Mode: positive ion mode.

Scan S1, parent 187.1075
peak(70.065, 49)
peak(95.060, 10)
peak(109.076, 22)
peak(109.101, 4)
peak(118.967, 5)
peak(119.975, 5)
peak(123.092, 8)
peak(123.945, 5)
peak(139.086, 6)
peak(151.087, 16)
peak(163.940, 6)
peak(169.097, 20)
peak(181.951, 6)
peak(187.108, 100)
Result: C8H15N2O3+; most likely C8H14N2O3 as [M+H]+. No structure assigned. (p = 0.89). RT = 2.3 min.
Peaks: 70.065: C4H8N+ loss of C4H7NO3; 95.060: C5H7N2+ loss of C3H8O3; 109.076: C6H9N2+ loss of C2H6O3; 123.092: C7H11N2+ loss of CH2O2 + H2O; 139.086: C7H11N2O+ loss of CH4O2; 151.087: C8H11N2O+ loss of 2 H2O; 169.097: C8H13N2O2+ loss of H2O; 187.108: precursor

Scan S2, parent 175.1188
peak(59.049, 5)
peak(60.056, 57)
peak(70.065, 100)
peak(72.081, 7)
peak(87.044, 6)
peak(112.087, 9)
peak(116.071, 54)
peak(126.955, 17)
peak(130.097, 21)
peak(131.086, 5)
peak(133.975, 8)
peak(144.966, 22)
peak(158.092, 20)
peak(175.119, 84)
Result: C6H14N4O2, [M+H]+: Arginine or an isomer (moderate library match). O=C(O)C(N)CCCNC(=N)N. Class: Organic acids and derivatives / Carboxylic acids and derivatives. RT = 2.3 min.
Peaks: 70.065: C4H8N+ loss of C2H7N3O2; 72.081: C4H10N+ loss of C2H5N3O2; 112.087: C5H10N3+ loss of CH5NO2; 116.071: C5H10NO2+ loss of CH5N3; 130.097: C5H12N3O+ loss of CH3NO; 158.092: C6H12N3O2+ loss of NH3; 175.119: precursor

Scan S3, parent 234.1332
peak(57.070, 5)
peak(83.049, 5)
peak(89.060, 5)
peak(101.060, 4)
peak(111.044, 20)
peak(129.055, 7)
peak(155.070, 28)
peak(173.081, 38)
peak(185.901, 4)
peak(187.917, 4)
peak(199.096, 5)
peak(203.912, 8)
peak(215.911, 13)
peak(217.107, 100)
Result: Ion formula C10H20NO5+; adduct and structure open. (p = 1.00). RT = 2.3 min.
Peaks: 57.070: C4H9+ loss of C6H11NO5; 83.049: C5H7O+ loss of C5H13NO4; 89.060: C4H9O2+ loss of C6H11NO3; 101.060: C5H9O2+ loss of C5H11NO3; 111.044: C6H7O2+ loss of C4H13NO3; 129.055: C6H9O3+ loss of C4H11NO2; 155.070: C8H11O3+ loss of C2H9NO2; 173.081: C8H13O4+ loss of C2H7NO; 199.096: C10H15O4+ loss of H2O + NH3; 217.107: C10H17O5+ loss of NH3

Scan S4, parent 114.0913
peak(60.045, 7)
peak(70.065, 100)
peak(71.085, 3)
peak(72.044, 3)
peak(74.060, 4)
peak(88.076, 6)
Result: Ion formula C6H12NO+; adduct and structure open. (p = 1.00). RT = 2.3 min.
Peaks: 60.045: C2H6NO+ loss of C4H6; 70.065: C4H8N+ loss of C2H4O; 74.060: C3H8NO+ loss of C3H4; 88.076: C4H10NO+ loss of C2H2

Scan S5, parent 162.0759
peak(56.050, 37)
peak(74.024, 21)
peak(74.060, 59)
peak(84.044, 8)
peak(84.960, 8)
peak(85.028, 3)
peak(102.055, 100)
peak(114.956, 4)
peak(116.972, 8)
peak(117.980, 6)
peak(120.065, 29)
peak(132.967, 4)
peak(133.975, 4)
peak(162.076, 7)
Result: C6H12NO4+; most likely C6H11NO4 as [M+H]+. No structure assigned. Class: Carboxylic acids and derivatives. (p = 0.95). RT = 2.3 min.
Chance of each structure for C6H11NO4 [M+H]+: 0.14 N-acetyl-threonine, CC(=O)NC(C(=O)O)C(C)O; 0.05 O-acetyl-threonine, CC(=O)OC(C)C(N)C(=O)O; 0.81 none of these
Peaks: 56.050: C3H6N+ loss of C3H6O4; 74.024: C2H4NO2+ loss of C4H8O2; 74.060: C3H8NO+ loss of C3H4O3; 84.044: C4H6NO+ loss of C2H6O3; 102.055: C4H8NO2+ loss of C2H4O2; 120.065: C4H10NO3+ loss of C2H2O; 162.076: precursor

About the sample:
Sample origin: Komagataella phaffii
MS platform: Q Exactive HF
Study design: Untargeted LC-MS/MS metabolomics of the yeast Komagataella phaffii measured in positive ion mode on a reverse phase column. The runs are three replicate injections with no treatment groups.
Method: reverse phase, positive mode, DDA, Q Exactive HF
Title: Komagataella phaffii metabolites RP ACN
Repository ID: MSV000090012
